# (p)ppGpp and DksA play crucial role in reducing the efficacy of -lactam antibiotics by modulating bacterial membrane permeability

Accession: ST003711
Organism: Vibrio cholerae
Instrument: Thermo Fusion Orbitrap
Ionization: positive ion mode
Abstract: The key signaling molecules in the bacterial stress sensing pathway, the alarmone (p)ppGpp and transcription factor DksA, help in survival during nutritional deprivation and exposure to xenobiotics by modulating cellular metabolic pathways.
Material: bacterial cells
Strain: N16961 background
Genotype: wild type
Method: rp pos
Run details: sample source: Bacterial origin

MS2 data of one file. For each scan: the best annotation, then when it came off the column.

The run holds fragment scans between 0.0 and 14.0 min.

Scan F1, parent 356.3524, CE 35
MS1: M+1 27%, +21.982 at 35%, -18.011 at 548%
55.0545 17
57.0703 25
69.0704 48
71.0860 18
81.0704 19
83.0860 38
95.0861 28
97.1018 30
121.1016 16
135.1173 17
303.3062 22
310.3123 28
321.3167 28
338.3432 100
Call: Composition C22H46NO2+; not identified further. Likely class: Fatty Acyls. Confidence 1.00. Retention time: 686 s.
Annotated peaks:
- 55.0545 C4H7+
- 57.0703 C4H9+
- 69.0704 C5H9+
- 71.0860 C5H11+
- 81.0704 C6H9+
- 83.0860 C6H11+
- 95.0861 C7H11+
- 97.1018 C7H13+
- 121.1016 C9H13+
- 135.1173 C10H15+
- 303.3062 C22H39+ (loss of 2 H2O + NH3)
- 310.3123 C20H40NO+ (loss of C2H6O)
- 321.3167 C22H41O+ (loss of H2O + NH3)
- 338.3432 C22H44NO+ (loss of H2O)

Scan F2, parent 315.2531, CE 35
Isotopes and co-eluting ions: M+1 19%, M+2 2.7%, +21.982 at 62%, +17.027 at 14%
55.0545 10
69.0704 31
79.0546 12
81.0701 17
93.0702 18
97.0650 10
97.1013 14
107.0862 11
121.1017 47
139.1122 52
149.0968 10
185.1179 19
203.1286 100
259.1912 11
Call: Level 2: Dibutyl sebacate | C18H34O4 | [M+H]+ | CCCCOC(=O)CCCCCCCCC(=O)OCCCC. Retention time: 681 s.
Annotated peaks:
- 55.0545 C4H7+
- 69.0704 C5H9+
- 79.0546 C6H7+
- 81.0701 C6H9+
- 93.0702 C7H9+
- 97.0650 C6H9O+
- 97.1013 C7H13+
- 107.0862 C8H11+
- 121.1017 C9H13+
- 139.1122 C9H15O+
- 149.0968 C10H13O+
- 185.1179 C10H17O3+
- 203.1286 C10H19O4+
- 259.1912 C14H27O4+ (*OC(=O)CCCCCCCCC(=O)OCCCC)

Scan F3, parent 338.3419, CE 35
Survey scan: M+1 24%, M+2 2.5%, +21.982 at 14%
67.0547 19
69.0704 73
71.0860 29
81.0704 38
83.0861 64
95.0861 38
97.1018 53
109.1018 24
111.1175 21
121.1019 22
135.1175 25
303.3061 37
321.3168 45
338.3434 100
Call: Composition C22H44NO+; not identified further. Likely class: Fatty Acyls. Confidence 1.00. Retention time: 664 s.
Annotated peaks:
- 67.0547 C5H7+
- 69.0704 C5H9+
- 71.0860 C5H11+
- 81.0704 C6H9+
- 83.0861 C6H11+
- 95.0861 C7H11+
- 97.1018 C7H13+
- 109.1018 C8H13+
- 111.1175 C8H15+
- 121.1019 C9H13+
- 135.1175 C10H15+
- 303.3061 C22H39+ (loss of H2O + NH3)
- 321.3168 C22H41O+ (loss of NH3)
- 338.3434 C22H44NO+ precursor

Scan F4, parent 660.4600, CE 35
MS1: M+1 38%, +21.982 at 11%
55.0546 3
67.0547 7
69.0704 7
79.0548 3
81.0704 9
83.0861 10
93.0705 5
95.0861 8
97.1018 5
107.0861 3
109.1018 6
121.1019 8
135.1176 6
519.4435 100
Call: Fragments are those of a phosphatidylethanolamine. Mass fits PE 30:2, C35H66NO8P, as [M+H]+. Retention time: 670 s.
Annotated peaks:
- 67.0547 C5H7+
- 69.0704 C5H9+
- 81.0704 C6H9+
- 83.0861 C6H11+
- 93.0705 C7H9+
- 95.0861 C7H11+
- 97.1018 C7H13+
- 109.1018 C8H13+
- 121.1019 C9H13+
- 135.1176 C10H15+
- 519.4435 C33H59O4+

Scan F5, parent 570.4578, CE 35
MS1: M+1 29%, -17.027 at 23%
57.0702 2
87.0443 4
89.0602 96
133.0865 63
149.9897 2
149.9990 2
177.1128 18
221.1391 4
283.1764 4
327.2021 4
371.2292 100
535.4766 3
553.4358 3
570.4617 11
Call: Likely formula C29H60O9 ([M+NH4]+, ion C29H64NO9+). Confidence 0.94. Retention time: 681 s.
Annotated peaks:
- 89.0602 C4H9O2+
- 133.0865 C6H13O3+
- 177.1128 C8H17O4+
- 221.1391 C10H21O5+
- 371.2292 C16H35O9+
- 570.4617 C29H64NO9+ precursor
Chance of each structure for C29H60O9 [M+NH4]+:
- CCCCCCCCCCCC(C)OCCOCCOCCOCCOCCOCCOCCOCCO: 0.26
- CCCCCCCCCCCCCOCCOCCOCCOCCOCCOCCOCCOCCO: 0.14
- CCCCCCCCCCC(CC)OCCOCCOCCOCCOCCOCCOCCOCCO (in silico): 0.04
- CCCCCCC(CCCCCC)OCCOCCOCCOCCOCCOCCOCCOCCO (in silico): 0.03
- other: 0.53

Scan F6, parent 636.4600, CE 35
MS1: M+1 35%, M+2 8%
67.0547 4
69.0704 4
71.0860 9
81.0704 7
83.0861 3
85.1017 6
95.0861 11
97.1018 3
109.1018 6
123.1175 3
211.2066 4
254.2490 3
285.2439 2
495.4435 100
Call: Lipid: PE 28:0 (C33H66NO8P, [M+H]+). Retention time: 674 s.
Annotated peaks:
- 71.0860 C5H11+
- 81.0704 C6H9+
- 85.1017 C6H13+
- 95.0861 C7H11+
- 109.1018 C8H13+
- 211.2066 C14H27O+
- 495.4435 C31H59O4+

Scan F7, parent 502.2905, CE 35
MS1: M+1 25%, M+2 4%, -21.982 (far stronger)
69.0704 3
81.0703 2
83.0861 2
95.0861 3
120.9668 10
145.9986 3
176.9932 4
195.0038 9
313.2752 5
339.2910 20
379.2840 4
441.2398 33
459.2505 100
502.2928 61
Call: C23H46NO7P, seen as [M+Na]+: LPE 18:1. Retention time: 673 s.
Annotated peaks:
- 145.9986 C2H6NNaO3P+
- 176.9932 C3H7NaO5P+
- 195.0038 C3H9NaO6P+
- 339.2910 C21H39O3+
- 379.2840 C21H40NaO4+
- 441.2398 C21H39NaO6P+ (loss of C2H7NO)
- 459.2505 C21H41NaO7P+ (loss of C2H5N)
- 502.2928 C23H46NNaO7P+ precursor

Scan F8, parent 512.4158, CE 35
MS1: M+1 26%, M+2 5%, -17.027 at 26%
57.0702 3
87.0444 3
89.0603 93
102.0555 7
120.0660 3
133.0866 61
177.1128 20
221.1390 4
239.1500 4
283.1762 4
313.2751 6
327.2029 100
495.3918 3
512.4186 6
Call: Composition C26H58NO8+; not identified further. Confidence 0.99. Retention time: 661 s.
Annotated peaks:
- 89.0603 C4H9O2+
- 133.0866 C6H13O3+
- 177.1128 C8H17O4+
- 221.1390 C10H21O5+
- 327.2029 C14H31O8+
- 512.4186 C26H58NO8+ precursor

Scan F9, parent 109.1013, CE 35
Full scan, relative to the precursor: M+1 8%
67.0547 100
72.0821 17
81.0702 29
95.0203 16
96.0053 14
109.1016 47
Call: Composition C8H13+; not identified further. Confidence 0.97. Retention time: 819 s.
Annotated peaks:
- 67.0547 C5H7+ (loss of C3H6)
- 81.0702 C6H9+ (loss of C2H4)
- 109.1016 C8H13+ precursor

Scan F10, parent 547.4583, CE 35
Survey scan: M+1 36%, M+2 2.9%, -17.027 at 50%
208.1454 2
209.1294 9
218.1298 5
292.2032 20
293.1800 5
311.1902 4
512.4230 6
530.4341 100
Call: Best ion formula, uncertain: C32H59N4O3+. Confidence 0.82. Retention time: 699 s.
Annotated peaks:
- 209.1294 C11H17N2O2+
- 218.1298 C12H16N3O+
- 292.2032 C16H26N3O2+
- 512.4230 C32H54N3O2+ (loss of H2O + NH3)
- 530.4341 C32H56N3O3+ (loss of NH3)

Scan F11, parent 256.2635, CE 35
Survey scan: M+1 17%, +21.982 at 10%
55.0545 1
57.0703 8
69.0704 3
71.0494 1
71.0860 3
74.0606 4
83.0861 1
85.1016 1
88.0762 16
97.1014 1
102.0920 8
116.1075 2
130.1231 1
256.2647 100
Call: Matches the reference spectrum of Palmitamide. Formula C16H33NO, ion [M+H]+, structure CCCCCCCCCCCCCCCC(N)=O. Lipid shorthand: FA 16:0 amide. The spectrum does not place double bonds or branches. Belongs to Lipids and lipid-like molecules / Fatty Acyls. Retention time: 686 s.
Annotated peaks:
- 55.0545 C4H7+
- 57.0703 C4H9+
- 69.0704 C5H9+
- 71.0494 C4H7O+
- 71.0860 C5H11+
- 74.0606 C3H8NO+
- 83.0861 C6H11+
- 85.1016 C6H13+
- 88.0762 C4H10NO+
- 97.1014 C7H13+
- 102.0920 C5H12NO+
- 116.1075 C6H14NO+
- 130.1231 C7H16NO+
- 256.2647 C16H34NO+ precursor

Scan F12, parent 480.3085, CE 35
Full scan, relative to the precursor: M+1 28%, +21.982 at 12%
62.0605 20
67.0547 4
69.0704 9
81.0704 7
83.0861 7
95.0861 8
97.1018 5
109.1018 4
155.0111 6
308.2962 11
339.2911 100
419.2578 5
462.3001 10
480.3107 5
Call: LPE 18:1, C23H46NO7P, [M+H]+; lysophosphatidylethanolamine by its class-specific fragments. Retention time: 670 s.
Annotated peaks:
- 62.0605 C2H8NO+
- 67.0547 C5H7+
- 69.0704 C5H9+
- 81.0704 C6H9+
- 83.0861 C6H11+
- 95.0861 C7H11+
- 97.1018 C7H13+
- 109.1018 C8H13+
- 155.0111 C3H8O5P+
- 308.2962 C20H38NO+
- 339.2911 C21H39O3+
- 419.2578 C21H40O6P+ (loss of C2H7NO)
- 462.3001 C23H45NO6P+ (loss of H2O)
- 480.3107 C23H47NO7P+ precursor

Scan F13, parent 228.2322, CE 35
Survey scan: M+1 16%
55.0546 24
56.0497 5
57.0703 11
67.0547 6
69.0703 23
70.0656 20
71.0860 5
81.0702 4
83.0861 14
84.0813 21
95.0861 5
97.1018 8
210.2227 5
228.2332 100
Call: Likely formula C14H29NO ([M+H]+, ion C14H30NO+). Confidence 0.86. Retention time: 696 s.
Annotated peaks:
- 55.0546 C4H7+
- 56.0497 C3H6N+
- 57.0703 C4H9+
- 67.0547 C5H7+
- 69.0703 C5H9+
- 70.0656 C4H8N+
- 71.0860 C5H11+
- 81.0702 C6H9+
- 83.0861 C6H11+
- 84.0813 C5H10N+
- 95.0861 C7H11+
- 97.1018 C7H13+
- 210.2227 C14H28N+ (loss of H2O)
- 228.2332 C14H30NO+ precursor

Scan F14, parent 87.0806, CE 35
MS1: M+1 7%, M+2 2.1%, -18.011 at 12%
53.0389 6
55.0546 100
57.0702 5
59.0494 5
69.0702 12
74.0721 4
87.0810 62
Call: Likely formula C5H10O ([M+H]+, ion C5H11O+). Likely class: Organooxygen compounds. Confidence 1.00. Retention time: 671 s.
Annotated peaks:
- 53.0389 C4H5+ (loss of CH6O)
- 55.0546 C4H7+ (loss of CH4O)
- 57.0702 C4H9+ (loss of CH2O)
- 59.0494 C3H7O+ (loss of C2H4)
- 69.0702 C5H9+ (loss of H2O)
- 87.0810 C5H11O+ precursor
Chance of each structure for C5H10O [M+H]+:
- Pentanal, CCCCC=O: 0.06
- 2-Pentanone, CCCC(C)=O: 0.05
- Isovaleraldehyde, CC(C)CC=O: 0.05
- other: 0.84

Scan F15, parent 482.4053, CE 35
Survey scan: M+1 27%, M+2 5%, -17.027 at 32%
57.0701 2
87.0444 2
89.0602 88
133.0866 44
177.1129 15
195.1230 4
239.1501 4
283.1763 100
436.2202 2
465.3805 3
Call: Likely formula C25H52O7 ([M+NH4]+, ion C25H56NO7+). Likely class: Organooxygen compounds. Confidence 0.92. Retention time: 681 s.
Annotated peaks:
- 195.1230 C8H19O5+
- 239.1501 C10H23O6+
- 283.1763 C12H27O7+
Chance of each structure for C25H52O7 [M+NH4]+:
- CCCCCCCCCCCCCOCCOCCOCCOCCOCCOCCO: 0.28
- CCCCCCCCCCCC(C)OCCOCCOCCOCCOCCOCCO (in silico): 0.06
- other: 0.66

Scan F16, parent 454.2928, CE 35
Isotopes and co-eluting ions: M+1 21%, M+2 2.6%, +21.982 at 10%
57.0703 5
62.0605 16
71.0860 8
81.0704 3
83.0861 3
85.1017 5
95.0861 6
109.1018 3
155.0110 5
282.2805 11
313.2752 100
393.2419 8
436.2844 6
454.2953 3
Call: LPE 16:0, C21H44NO7P, [M+H]+; lysophosphatidylethanolamine by its class-specific fragments. Retention time: 661 s.
Annotated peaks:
- 57.0703 C4H9+
- 62.0605 C2H8NO+
- 71.0860 C5H11+
- 85.1017 C6H13+
- 95.0861 C7H11+
- 155.0110 C3H8O5P+
- 282.2805 C18H36NO+
- 313.2752 C19H37O3+
- 393.2419 C19H38O6P+ (loss of C2H7NO)
- 436.2844 C21H43NO6P+ (loss of H2O)
- 454.2953 C21H45NO7P+ precursor

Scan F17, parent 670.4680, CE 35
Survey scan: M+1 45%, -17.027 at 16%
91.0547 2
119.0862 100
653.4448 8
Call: Best ion formula, uncertain: C40H64NO7+. Confidence 0.77. Retention time: 686 s.
Annotated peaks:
- 119.0862 C9H11+
- 653.4448 C40H61O7+ (loss of NH3)

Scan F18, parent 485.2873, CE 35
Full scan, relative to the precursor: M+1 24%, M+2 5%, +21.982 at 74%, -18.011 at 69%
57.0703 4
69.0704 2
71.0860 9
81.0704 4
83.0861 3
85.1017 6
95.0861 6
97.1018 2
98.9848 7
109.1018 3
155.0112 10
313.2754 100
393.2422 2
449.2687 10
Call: Tentative: LPG 16:0 (C22H45O9P, [M+H]+). Retention time: 674 s.
Annotated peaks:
- 109.1018 C8H13+
- 155.0112 C3H8O5P+
- 313.2754 C19H37O3+
- 393.2422 C19H38O6P+ (loss of C3H8O3)
- 449.2687 C22H42O7P+ (loss of 2 H2O)

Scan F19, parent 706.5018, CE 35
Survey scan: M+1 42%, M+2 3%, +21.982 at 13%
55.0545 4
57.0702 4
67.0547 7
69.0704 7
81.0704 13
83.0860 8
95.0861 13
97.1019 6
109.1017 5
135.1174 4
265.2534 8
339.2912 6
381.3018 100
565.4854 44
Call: Level 4: C37H72NO9P | [M+H]+. Retention time: 686 s.
Annotated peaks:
- 67.0547 C5H7+
- 69.0704 C5H9+
- 81.0704 C6H9+
- 83.0860 C6H11+
- 95.0861 C7H11+
- 97.1019 C7H13+
- 109.1017 C8H13+
- 135.1174 C10H15+
- 265.2534 C18H33O+
- 339.2912 C21H39O3+
- 381.3018 C23H41O4+
- 565.4854 C35H65O5+

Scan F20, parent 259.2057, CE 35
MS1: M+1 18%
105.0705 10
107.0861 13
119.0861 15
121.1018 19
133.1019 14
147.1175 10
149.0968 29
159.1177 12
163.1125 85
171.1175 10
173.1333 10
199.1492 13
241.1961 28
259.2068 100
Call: Composition C18H27O+; not identified further. Confidence 1.00. Retention time: 691 s.
Annotated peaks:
- 105.0705 C8H9+
- 107.0861 C8H11+
- 119.0861 C9H11+
- 121.1018 C9H13+
- 133.1019 C10H13+
- 147.1175 C11H15+
- 149.0968 C10H13O+
- 159.1177 C12H15+
- 163.1125 C11H15O+ (loss of C7H12)
- 171.1175 C13H15+ (loss of C5H12O)
- 173.1333 C13H17+ (loss of C5H10O)
- 199.1492 C15H19+ (loss of C3H8O)
- 241.1961 C18H25+ (loss of H2O)
- 259.2068 C18H27O+ precursor
